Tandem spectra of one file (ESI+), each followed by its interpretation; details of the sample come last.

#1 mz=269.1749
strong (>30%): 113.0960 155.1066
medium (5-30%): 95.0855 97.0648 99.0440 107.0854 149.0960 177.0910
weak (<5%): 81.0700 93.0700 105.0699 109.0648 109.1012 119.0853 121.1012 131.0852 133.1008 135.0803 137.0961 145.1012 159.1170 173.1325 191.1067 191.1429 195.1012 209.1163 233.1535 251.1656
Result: C15H25O4+; most likely C15H24O4 as [M+H]+. No structure assigned. Confidence 0.79. Retention 7.5 min.
Fragment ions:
233.1535: C15H21O2+ (loss of 2 H2O)
191.1429: C13H19O+ (loss of C2H6O3)
191.1067: C12H15O2+ (loss of C3H10O2)
173.1325: C13H17+ (loss of C2H8O4)
155.1066: C9H15O2+
149.0960: C10H13O+
137.0961: C9H13O+
135.0803: C9H11O+
133.1008: C10H13+
131.0852: C10H11+
121.1012: C9H13+
113.0960: C7H13O+
109.1012: C8H13+
107.0854: C8H11+
99.0440: C5H7O2+
97.0648: C6H9O+
95.0855: C7H11+
93.0700: C7H9+
81.0700: C6H9+

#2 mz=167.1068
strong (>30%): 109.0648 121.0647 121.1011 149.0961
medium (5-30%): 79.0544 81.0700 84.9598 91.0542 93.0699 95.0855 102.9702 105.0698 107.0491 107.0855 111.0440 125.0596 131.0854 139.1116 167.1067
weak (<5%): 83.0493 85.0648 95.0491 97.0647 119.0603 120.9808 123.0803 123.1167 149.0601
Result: C10H15O2+; most likely C10H14O2 as [M+H]+. No structure assigned. Confidence 0.75. Retention 7.5 min.
Fragment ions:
167.1067: C10H15O2+ precursor
149.0961: C10H13O+ (loss of H2O)
139.1116: C9H15O+ (loss of CO)
131.0854: C10H11+ (loss of 2 H2O)
125.0596: C7H9O2+ (loss of C3H6)
123.1167: C9H15+ (loss of CO2)
121.1011: C9H13+ (loss of CH2O2)
121.0647: C8H9O+ (loss of C2H6O)
111.0440: C6H7O2+ (loss of C4H8)
109.0648: C7H9O+ (loss of C3H6O)
107.0855: C8H11+ (loss of C2H4O2)
107.0491: C7H7O+ (loss of C3H8O)
105.0698: C8H9+ (loss of C2H6O2)
95.0855: C7H11+ (loss of C3H4O2)
93.0699: C7H9+ (loss of C3H6O2)
91.0542: C7H7+ (loss of C3H8O2)
85.0648: C5H9O+ (loss of C5H6O)
81.0700: C6H9+ (loss of C4H6O2)
79.0544: C6H7+ (loss of C4H8O2)

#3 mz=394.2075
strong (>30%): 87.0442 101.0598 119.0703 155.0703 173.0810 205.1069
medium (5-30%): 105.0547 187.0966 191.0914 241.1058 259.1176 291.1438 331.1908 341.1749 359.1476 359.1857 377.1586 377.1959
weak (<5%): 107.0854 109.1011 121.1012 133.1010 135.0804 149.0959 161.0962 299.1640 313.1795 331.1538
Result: C17H32NO9+; most likely C17H28O9 as [M+NH4]+. No structure assigned. Class: Carboxylic acids and derivatives. Confidence 0.99. Retention 7.5 min.
Fragment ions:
291.1438: C13H23O7+
259.1176: C12H19O6+
205.1069: C9H17O5+
191.0914: C8H15O5+
187.0966: C9H15O4+
173.0810: C8H13O4+
155.0703: C8H11O3+
133.1010: C10H13+
119.0703: C5H11O3+
109.1011: C8H13+
107.0854: C8H11+
105.0547: C4H9O3+
101.0598: C5H9O2+
87.0442: C4H7O2+

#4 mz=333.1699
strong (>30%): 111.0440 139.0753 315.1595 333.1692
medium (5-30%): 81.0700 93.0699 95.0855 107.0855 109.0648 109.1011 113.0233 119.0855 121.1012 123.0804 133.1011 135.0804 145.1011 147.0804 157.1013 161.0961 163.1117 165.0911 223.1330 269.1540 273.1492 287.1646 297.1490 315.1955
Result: The ion is C19H25O5+. Confidence 1.00. Retention 7.5 min.
Fragment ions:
333.1692: C19H25O5+ precursor
315.1595: C19H23O4+ (loss of H2O)
297.1490: C19H21O3+ (loss of 2 H2O)
287.1646: C18H23O3+ (loss of CH2O2)
273.1492: C17H21O3+ (loss of C2H4O2)
269.1540: C18H21O2+ (loss of CH2O2 + H2O)
223.1330: C13H19O3+
165.0911: C10H13O2+
163.1117: C11H15O+
161.0961: C11H13O+
157.1013: C12H13+
147.0804: C10H11O+
145.1011: C11H13+
139.0753: C8H11O2+
135.0804: C9H11O+
133.1011: C10H13+
123.0804: C8H11O+
121.1012: C9H13+
119.0855: C9H11+
113.0233: C5H5O3+
111.0440: C6H7O2+
109.1011: C8H13+
109.0648: C7H9O+
107.0855: C8H11+
95.0855: C7H11+
93.0699: C7H9+
81.0700: C6H9+

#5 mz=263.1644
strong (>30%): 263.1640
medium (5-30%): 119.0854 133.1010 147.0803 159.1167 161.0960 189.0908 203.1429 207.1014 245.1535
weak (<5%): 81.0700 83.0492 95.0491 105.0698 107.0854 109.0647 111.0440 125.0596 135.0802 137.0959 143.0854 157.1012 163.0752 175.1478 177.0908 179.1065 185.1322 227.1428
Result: The ion is C16H23O3+. Confidence 1.00. Retention 7.6 min.
Fragment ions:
263.1640: C16H23O3+ precursor
245.1535: C16H21O2+ (loss of H2O)
227.1428: C16H19O+ (loss of 2 H2O)
207.1014: C12H15O3+ (loss of C4H8)
203.1429: C14H19O+ (loss of C2H4O2)
189.0908: C12H13O2+ (loss of C4H10O)
185.1322: C14H17+ (loss of C2H6O3)
179.1065: C11H15O2+ (loss of C5H8O)
177.0908: C11H13O2+ (loss of C5H10O)
175.1478: C13H19+ (loss of C3H4O3)
163.0752: C10H11O2+
161.0960: C11H13O+
159.1167: C12H15+
157.1012: C12H13+
147.0803: C10H11O+
143.0854: C11H11+
137.0959: C9H13O+
135.0802: C9H11O+
133.1010: C10H13+
125.0596: C7H9O2+
119.0854: C9H11+
111.0440: C6H7O2+
109.0647: C7H9O+
107.0854: C8H11+
105.0698: C8H9+
95.0491: C6H7O+
83.0492: C5H7O+
81.0700: C6H9+

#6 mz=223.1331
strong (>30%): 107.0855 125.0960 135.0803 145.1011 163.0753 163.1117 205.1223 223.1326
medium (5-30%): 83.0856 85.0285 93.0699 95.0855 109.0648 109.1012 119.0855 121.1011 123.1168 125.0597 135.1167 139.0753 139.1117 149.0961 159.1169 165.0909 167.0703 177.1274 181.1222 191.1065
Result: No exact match. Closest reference: 2-(6-hydroxy-6-methyloctyl)-2H-furan-5-one, CCC(C)(O)CCCCCC1C=CC(=O)O1 ([M+H-H2O]+ 209.1536), shifted by +13.9793 (+O -H2). (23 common, 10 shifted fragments) Ion formula C13H19O3+. The formula is firmer than the structure. Retention 7.6 min.
Fragment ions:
223.1326: C13H19O3+ precursor
205.1223: C13H17O2+ (loss of H2O)
177.1274: C12H17O+ (loss of CH2O2)
167.0703: C9H11O3+ (loss of C4H8)
163.1117: C11H15O+ (loss of C2H4O2)
163.0753: C10H11O2+ (loss of C3H8O)
149.0961: C10H13O+ (loss of C3H6O2)
145.1011: C11H13+ (loss of C2H6O3)
139.0753: C8H11O2+ (loss of C5H8O)
135.1167: C10H15+ (loss of C3H4O3)
135.0803: C9H11O+ (loss of C4H8O2)
125.0960: C8H13O+ (loss of C5H6O2)
125.0597: C7H9O2+ (loss of C6H10O)
123.1168: C9H15+
121.1011: C9H13+
119.0855: C9H11+
109.1012: C8H13+
109.0648: C7H9O+
107.0855: C8H11+
95.0855: C7H11+
93.0699: C7H9+
83.0856: C6H11+

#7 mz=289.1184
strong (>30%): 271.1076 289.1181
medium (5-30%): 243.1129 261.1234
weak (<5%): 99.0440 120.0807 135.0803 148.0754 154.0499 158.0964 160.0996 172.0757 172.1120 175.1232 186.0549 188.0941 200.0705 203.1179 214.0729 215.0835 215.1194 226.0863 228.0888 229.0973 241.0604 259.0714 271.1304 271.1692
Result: C15H17N2O4+; most likely C15H16N2O4 as [M+H]+. No structure assigned. Confidence 0.98. Retention 7.6 min.
Fragment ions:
289.1181: C15H17N2O4+ precursor
271.1076: C15H15N2O3+ (loss of H2O)
261.1234: C14H17N2O3+ (loss of CO)
259.0714: C13H11N2O4+ (loss of C2H6)
243.1129: C14H15N2O2+ (loss of CH2O2)
229.0973: C13H13N2O2+ (loss of C2H4O2)
226.0863: C14H12NO2+ (loss of CH5NO2)
203.1179: C12H15N2O+ (loss of C3H2O3)
200.0705: C12H10NO2+ (loss of C3H7NO2)
188.0941: C11H12N2O+•
186.0549: C11H8NO2+
175.1232: C11H15N2+
172.1120: C12H14N+
154.0499: C7H8NO3+
120.0807: C8H10N+
99.0440: C5H7O2+

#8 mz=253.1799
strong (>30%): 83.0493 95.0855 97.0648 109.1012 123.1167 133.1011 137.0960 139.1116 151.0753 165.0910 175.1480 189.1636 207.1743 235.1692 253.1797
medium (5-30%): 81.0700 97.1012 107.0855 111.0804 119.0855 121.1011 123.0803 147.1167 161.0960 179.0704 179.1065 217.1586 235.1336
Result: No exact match. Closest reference: 5-hydroxyculmorin, CC1(C)C(O)CCC2(C)C3C(O)CC2(C)C(O)C31 ([M+H-H2O]+ 237.1849), shifted by +15.9949 (+O). 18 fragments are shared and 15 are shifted. Ion formula C15H25O3+. The formula is firmer than the structure. Retention 7.6 min.
Fragment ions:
253.1797: C15H25O3+ precursor
235.1692: C15H23O2+ (loss of H2O)
217.1586: C15H21O+ (loss of 2 H2O)
207.1743: C14H23O+ (loss of CH2O2)
179.1065: C11H15O2+ (loss of C4H10O)
175.1480: C13H19+ (loss of C2H6O3)
165.0910: C10H13O2+ (loss of C5H12O)
151.0753: C9H11O2+
147.1167: C11H15+
139.1116: C9H15O+
137.0960: C9H13O+
133.1011: C10H13+
123.1167: C9H15+
123.0803: C8H11O+
121.1011: C9H13+
119.0855: C9H11+
111.0804: C7H11O+
109.1012: C8H13+
107.0855: C8H11+
97.1012: C7H13+
97.0648: C6H9O+
95.0855: C7H11+
83.0493: C5H7O+
81.0700: C6H9+

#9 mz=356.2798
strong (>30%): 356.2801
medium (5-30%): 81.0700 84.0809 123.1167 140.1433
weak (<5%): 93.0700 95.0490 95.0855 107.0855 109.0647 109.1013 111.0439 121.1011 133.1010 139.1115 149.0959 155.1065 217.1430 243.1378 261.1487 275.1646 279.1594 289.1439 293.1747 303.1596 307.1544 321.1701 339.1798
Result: C20H38NO4+; most likely C20H37NO4 as [M+H]+. No structure assigned. Class: Fatty Acyls. Confidence 0.96. Retention 7.7 min.
Fragment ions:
356.2801: C20H38NO4+ precursor
217.1430: C11H21O4+
155.1065: C9H15O2+
149.0959: C10H13O+
140.1433: C9H18N+
139.1115: C9H15O+
133.1010: C10H13+
123.1167: C9H15+
121.1011: C9H13+
111.0439: C6H7O2+
109.1013: C8H13+
109.0647: C7H9O+
107.0855: C8H11+
95.0855: C7H11+
95.0490: C6H7O+
93.0700: C7H9+
84.0809: C5H10N+
81.0700: C6H9+

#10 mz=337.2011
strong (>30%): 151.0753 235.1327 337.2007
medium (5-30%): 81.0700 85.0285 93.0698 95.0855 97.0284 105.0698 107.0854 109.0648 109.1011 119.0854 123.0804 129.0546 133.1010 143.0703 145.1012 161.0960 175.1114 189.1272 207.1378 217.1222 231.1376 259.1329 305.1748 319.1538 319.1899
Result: The ion is C19H29O5+. Confidence 1.00. Retention 7.7 min.
Fragment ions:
337.2007: C19H29O5+ precursor
319.1899: C19H27O4+ (loss of H2O)
305.1748: C18H25O4+ (loss of CH4O)
259.1329: C16H19O3+ (loss of C3H10O2)
235.1327: C14H19O3+
231.1376: C15H19O2+
217.1222: C14H17O2+
207.1378: C13H19O2+
189.1272: C13H17O+
175.1114: C12H15O+
161.0960: C11H13O+
151.0753: C9H11O2+
145.1012: C11H13+
143.0703: C7H11O3+
133.1010: C10H13+
129.0546: C6H9O3+
123.0804: C8H11O+
119.0854: C9H11+
109.1011: C8H13+
109.0648: C7H9O+
107.0854: C8H11+
105.0698: C8H9+
97.0284: C5H5O2+
95.0855: C7H11+
93.0698: C7H9+
85.0285: C4H5O2+
81.0700: C6H9+

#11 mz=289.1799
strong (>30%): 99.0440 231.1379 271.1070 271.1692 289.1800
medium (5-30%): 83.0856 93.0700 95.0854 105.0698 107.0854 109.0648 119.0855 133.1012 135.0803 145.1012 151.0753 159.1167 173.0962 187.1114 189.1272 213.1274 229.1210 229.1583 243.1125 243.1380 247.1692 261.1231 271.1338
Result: The ion is C18H25O3+. Confidence 1.00. Retention 7.7 min.
Fragment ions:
289.1800: C18H25O3+ precursor
271.1692: C18H23O2+ (loss of H2O)
247.1692: C16H23O2+ (loss of C2H2O)
243.1380: C16H19O2+ (loss of C2H6O)
231.1379: C15H19O2+ (loss of C3H6O)
229.1583: C16H21O+ (loss of C2H4O2)
213.1274: C15H17O+ (loss of C3H8O2)
189.1272: C13H17O+
187.1114: C13H15O+
173.0962: C12H13O+
159.1167: C12H15+
151.0753: C9H11O2+
145.1012: C11H13+
135.0803: C9H11O+
133.1012: C10H13+
119.0855: C9H11+
109.0648: C7H9O+
107.0854: C8H11+
105.0698: C8H9+
99.0440: C5H7O2+
95.0854: C7H11+
93.0700: C7H9+
83.0856: C6H11+

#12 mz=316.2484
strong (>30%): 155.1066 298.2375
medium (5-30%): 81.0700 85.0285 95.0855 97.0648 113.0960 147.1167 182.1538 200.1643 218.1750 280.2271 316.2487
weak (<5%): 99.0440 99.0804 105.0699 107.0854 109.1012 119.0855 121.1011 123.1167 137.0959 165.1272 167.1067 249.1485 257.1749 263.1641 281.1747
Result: The ion is C17H34NO4+. Confidence 1.00. Retention 7.7 min.
Fragment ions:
316.2487: C17H34NO4+ precursor
298.2375: C17H32NO3+ (loss of H2O)
280.2271: C17H30NO2+ (loss of 2 H2O)
218.1750: C11H24NO3+ (loss of C6H10O)
200.1643: C11H22NO2+
182.1538: C11H20NO+
155.1066: C9H15O2+
147.1167: C11H15+
113.0960: C7H13O+
97.0648: C6H9O+
95.0855: C7H11+
85.0285: C4H5O2+
81.0700: C6H9+

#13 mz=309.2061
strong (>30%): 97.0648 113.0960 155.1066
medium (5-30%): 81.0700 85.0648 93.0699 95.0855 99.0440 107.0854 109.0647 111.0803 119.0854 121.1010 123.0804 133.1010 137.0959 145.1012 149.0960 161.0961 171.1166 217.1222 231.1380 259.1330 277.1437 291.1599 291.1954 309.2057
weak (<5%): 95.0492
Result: The ion is C18H29O4+. Confidence 1.00. Retention 7.7 min.
Fragment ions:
309.2057: C18H29O4+ precursor
291.1954: C18H27O3+ (loss of H2O)
231.1380: C15H19O2+ (loss of C3H10O2)
161.0961: C11H13O+
155.1066: C9H15O2+
149.0960: C10H13O+
145.1012: C11H13+
137.0959: C9H13O+
133.1010: C10H13+
123.0804: C8H11O+
121.1010: C9H13+
119.0854: C9H11+
113.0960: C7H13O+
111.0803: C7H11O+
109.0647: C7H9O+
107.0854: C8H11+
99.0440: C5H7O2+
97.0648: C6H9O+
95.0855: C7H11+
95.0492: C6H7O+
93.0699: C7H9+
85.0648: C5H9O+
81.0700: C6H9+

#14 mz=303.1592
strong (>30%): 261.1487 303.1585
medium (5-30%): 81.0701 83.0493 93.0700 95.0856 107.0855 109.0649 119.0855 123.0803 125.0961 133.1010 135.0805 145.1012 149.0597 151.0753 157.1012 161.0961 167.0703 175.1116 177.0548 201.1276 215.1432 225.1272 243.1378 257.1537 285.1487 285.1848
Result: The ion is C18H23O4+. Confidence 0.99. Retention 7.7 min.
Fragment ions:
303.1585: C18H23O4+ precursor
285.1487: C18H21O3+ (loss of H2O)
261.1487: C16H21O3+ (loss of C2H2O)
257.1537: C17H21O2+ (loss of CH2O2)
243.1378: C16H19O2+ (loss of C2H4O2)
225.1272: C16H17O+ (loss of C2H6O3)
215.1432: C15H19O+ (loss of C3H4O3)
201.1276: C14H17O+
177.0548: C10H9O3+
175.1116: C12H15O+
167.0703: C9H11O3+
161.0961: C11H13O+
157.1012: C12H13+
151.0753: C9H11O2+
149.0597: C9H9O2+
145.1012: C11H13+
135.0805: C9H11O+
133.1010: C10H13+
125.0961: C8H13O+
123.0803: C8H11O+
119.0855: C9H11+
109.0649: C7H9O+
107.0855: C8H11+
95.0856: C7H11+
93.0700: C7H9+
83.0493: C5H7O+
81.0701: C6H9+

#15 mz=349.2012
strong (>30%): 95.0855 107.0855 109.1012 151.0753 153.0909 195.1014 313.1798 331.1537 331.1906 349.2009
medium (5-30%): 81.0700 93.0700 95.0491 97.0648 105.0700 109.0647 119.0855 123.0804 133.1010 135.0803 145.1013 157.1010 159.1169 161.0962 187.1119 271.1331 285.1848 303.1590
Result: The ion is C20H29O5+. Confidence 1.00. Retention 7.8 min.
Fragment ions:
349.2009: C20H29O5+ precursor
331.1906: C20H27O4+ (loss of H2O)
313.1798: C20H25O3+ (loss of 2 H2O)
303.1590: C18H23O4+ (loss of C2H6O)
285.1848: C19H25O2+ (loss of CH2O2 + H2O)
271.1331: C17H19O3+ (loss of C3H10O2)
195.1014: C11H15O3+
187.1119: C13H15O+
161.0962: C11H13O+
159.1169: C12H15+
157.1010: C12H13+
153.0909: C9H13O2+
151.0753: C9H11O2+
145.1013: C11H13+
135.0803: C9H11O+
133.1010: C10H13+
123.0804: C8H11O+
119.0855: C9H11+
109.1012: C8H13+
109.0647: C7H9O+
107.0855: C8H11+
105.0700: C8H9+
97.0648: C6H9O+
95.0855: C7H11+
95.0491: C6H7O+
93.0700: C7H9+
81.0700: C6H9+

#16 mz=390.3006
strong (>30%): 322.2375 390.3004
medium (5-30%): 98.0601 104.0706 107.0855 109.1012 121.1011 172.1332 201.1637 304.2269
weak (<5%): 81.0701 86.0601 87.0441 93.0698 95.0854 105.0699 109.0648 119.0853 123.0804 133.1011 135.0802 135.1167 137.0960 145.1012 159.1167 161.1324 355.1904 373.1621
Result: C24H40NO3+; most likely C24H39NO3 as [M+H]+. No structure assigned. Confidence 0.71. Retention 7.8 min.
Fragment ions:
390.3004: C24H40NO3+ precursor
322.2375: C19H32NO3+ (loss of C5H8)
304.2269: C19H30NO2+ (loss of C5H10O)
201.1637: C15H21+
172.1332: C9H18NO2+
161.1324: C12H17+
159.1167: C12H15+
145.1012: C11H13+
137.0960: C9H13O+
135.1167: C10H15+
135.0802: C9H11O+
133.1011: C10H13+
123.0804: C8H11O+
121.1011: C9H13+
119.0853: C9H11+
109.1012: C8H13+
109.0648: C7H9O+
107.0855: C8H11+
105.0699: C8H9+
104.0706: C4H10NO2+
98.0601: C5H8NO+
95.0854: C7H11+
93.0698: C7H9+
87.0441: C4H7O2+
86.0601: C4H8NO+
81.0701: C6H9+

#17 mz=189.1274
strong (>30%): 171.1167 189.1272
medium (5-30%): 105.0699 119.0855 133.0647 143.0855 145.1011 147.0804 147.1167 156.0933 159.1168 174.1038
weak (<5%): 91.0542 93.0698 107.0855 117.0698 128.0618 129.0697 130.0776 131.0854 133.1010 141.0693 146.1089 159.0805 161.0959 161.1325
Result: The ion is C13H17O+. Confidence 1.00. Retention 7.8 min.
Fragment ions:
189.1272: C13H17O+ precursor
174.1038: C12H14O+•
171.1167: C13H15+ (loss of H2O)
159.1168: C12H15+ (loss of CH2O)
159.0805: C11H11O+ (loss of C2H6)
156.0933: C12H12+•
147.1167: C11H15+ (loss of C2H2O)
147.0804: C10H11O+ (loss of C3H6)
145.1011: C11H13+ (loss of C2H4O)
143.0855: C11H11+ (loss of C2H6O)
133.1010: C10H13+ (loss of C3H4O)
133.0647: C9H9O+ (loss of C4H8)
131.0854: C10H11+ (loss of C3H6O)
119.0855: C9H11+ (loss of C4H6O)
117.0698: C9H9+ (loss of C4H8O)
105.0699: C8H9+ (loss of C5H8O)
91.0542: C7H7+ (loss of C6H10O)

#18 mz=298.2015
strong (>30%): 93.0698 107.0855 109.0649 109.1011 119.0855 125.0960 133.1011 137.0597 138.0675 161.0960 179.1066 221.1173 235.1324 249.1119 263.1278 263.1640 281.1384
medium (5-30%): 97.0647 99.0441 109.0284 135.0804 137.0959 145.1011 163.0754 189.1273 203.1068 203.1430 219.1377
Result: C16H28NO4+; most likely C16H24O4 as [M+NH4]+. No structure assigned. Confidence 0.98. Retention 7.8 min.
Fragment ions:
263.1640: C16H23O3+ (loss of H2O + NH3)
235.1324: C14H19O3+ (loss of C2H9NO)
221.1173: C13H17O3+ (loss of C3H11NO)
219.1377: C14H19O2+ (loss of C2H9NO2)
203.1430: C14H19O+ (loss of C2H9NO3)
203.1068: C13H15O2+ (loss of C3H13NO2)
189.1273: C13H17O+
179.1066: C11H15O2+
163.0754: C10H11O2+
161.0960: C11H13O+
145.1011: C11H13+
138.0675: C8H10O2+•
137.0959: C9H13O+
137.0597: C8H9O2+
135.0804: C9H11O+
133.1011: C10H13+
125.0960: C8H13O+
119.0855: C9H11+
109.1011: C8H13+
109.0649: C7H9O+
109.0284: C6H5O2+
107.0855: C8H11+
99.0441: C5H7O2+
97.0647: C6H9O+
93.0698: C7H9+

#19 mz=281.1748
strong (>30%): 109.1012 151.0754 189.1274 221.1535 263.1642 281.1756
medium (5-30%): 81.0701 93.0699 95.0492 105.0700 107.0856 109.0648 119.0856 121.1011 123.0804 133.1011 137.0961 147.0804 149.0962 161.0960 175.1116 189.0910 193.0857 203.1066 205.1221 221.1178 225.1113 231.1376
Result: The ion is C16H25O4+. Confidence 1.00. Retention 7.9 min.
Fragment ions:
281.1756: C16H25O4+ precursor
263.1642: C16H23O3+ (loss of H2O)
231.1376: C15H19O2+ (loss of CH6O2)
225.1113: C12H17O4+ (loss of C4H8)
221.1535: C14H21O2+ (loss of C2H4O2)
221.1178: C13H17O3+ (loss of C3H8O)
205.1221: C13H17O2+ (loss of C3H8O2)
203.1066: C13H15O2+ (loss of C3H10O2)
193.0857: C11H13O3+ (loss of C5H12O)
189.1274: C13H17O+ (loss of C3H8O3)
175.1116: C12H15O+
161.0960: C11H13O+
151.0754: C9H11O2+
149.0962: C10H13O+
147.0804: C10H11O+
137.0961: C9H13O+
133.1011: C10H13+
123.0804: C8H11O+
121.1011: C9H13+
119.0856: C9H11+
109.1012: C8H13+
109.0648: C7H9O+
107.0856: C8H11+
105.0700: C8H9+
95.0492: C6H7O+
93.0699: C7H9+
81.0701: C6H9+

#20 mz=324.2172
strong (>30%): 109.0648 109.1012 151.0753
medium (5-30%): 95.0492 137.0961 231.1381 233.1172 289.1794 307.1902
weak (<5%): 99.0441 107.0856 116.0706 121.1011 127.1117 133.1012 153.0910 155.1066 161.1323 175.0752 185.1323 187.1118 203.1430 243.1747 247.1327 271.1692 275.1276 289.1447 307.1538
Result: The ion is C18H30NO4+. Confidence 1.00. Retention 7.9 min.
Fragment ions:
307.1902: C18H27O4+ (loss of NH3)
289.1794: C18H25O3+ (loss of H2O + NH3)
231.1381: C15H19O2+ (loss of C3H11NO2)
155.1066: C9H15O2+
151.0753: C9H11O2+
137.0961: C9H13O+
109.1012: C8H13+
109.0648: C7H9O+
95.0492: C6H7O+

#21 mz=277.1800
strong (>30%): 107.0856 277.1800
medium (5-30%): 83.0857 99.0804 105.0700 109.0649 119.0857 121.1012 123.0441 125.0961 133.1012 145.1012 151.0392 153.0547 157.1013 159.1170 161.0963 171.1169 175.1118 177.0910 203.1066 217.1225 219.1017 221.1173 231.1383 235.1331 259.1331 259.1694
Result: The ion is C17H25O3+. Confidence 1.00. Retention 7.9 min.
Fragment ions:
277.1800: C17H25O3+ precursor
259.1694: C17H23O2+ (loss of H2O)
235.1331: C14H19O3+ (loss of C3H6)
231.1383: C15H19O2+ (loss of C2H6O)
221.1173: C13H17O3+ (loss of C4H8)
219.1017: C13H15O3+ (loss of C4H10)
217.1225: C14H17O2+ (loss of C3H8O)
203.1066: C13H15O2+ (loss of C4H10O)
177.0910: C11H13O2+
175.1118: C12H15O+
171.1169: C13H15+
161.0963: C11H13O+
159.1170: C12H15+
157.1013: C12H13+
153.0547: C8H9O3+
151.0392: C8H7O3+
145.1012: C11H13+
133.1012: C10H13+
125.0961: C8H13O+
123.0441: C7H7O2+
121.1012: C9H13+
119.0857: C9H11+
109.0649: C7H9O+
107.0856: C8H11+
105.0700: C8H9+
99.0804: C6H11O+
83.0857: C6H11+

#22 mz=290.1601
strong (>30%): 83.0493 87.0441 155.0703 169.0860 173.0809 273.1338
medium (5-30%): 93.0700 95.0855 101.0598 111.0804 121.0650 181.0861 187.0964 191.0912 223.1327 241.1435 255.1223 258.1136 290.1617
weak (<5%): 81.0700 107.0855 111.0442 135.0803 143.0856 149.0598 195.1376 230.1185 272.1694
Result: C13H24NO6+; most likely C13H20O6 as [M+NH4]+. No structure assigned. Confidence 0.97. Retention 8.0 min.
Candidates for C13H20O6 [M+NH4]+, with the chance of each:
CC1CCC(=O)OC(C)CC(=O)OC(C)CC(=O)O1 (in silico) (0.10)
CCC1CC(=O)OC(C)CC(=O)OC(C)CC(=O)O1 (0.09)
none of these (0.81)
Fragment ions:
290.1617: C13H24NO6+ precursor
273.1338: C13H21O6+ (loss of NH3)
255.1223: C13H19O5+ (loss of H2O + NH3)
195.1376: C12H19O2+ (loss of CH5NO4)
191.0912: C8H15O5+ (loss of C5H9NO)
187.0964: C9H15O4+
181.0861: C10H13O3+
173.0809: C8H13O4+
169.0860: C9H13O3+
155.0703: C8H11O3+
143.0856: C11H11+
121.0650: C8H9O+
111.0804: C7H11O+
101.0598: C5H9O2+
95.0855: C7H11+
93.0700: C7H9+
87.0441: C4H7O2+
83.0493: C5H7O+

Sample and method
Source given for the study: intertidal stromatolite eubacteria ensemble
Mass spectrometer: Q Exactive
Setting: marine water
Material: pool water (dissolved organic matter)
Site: S9
Method: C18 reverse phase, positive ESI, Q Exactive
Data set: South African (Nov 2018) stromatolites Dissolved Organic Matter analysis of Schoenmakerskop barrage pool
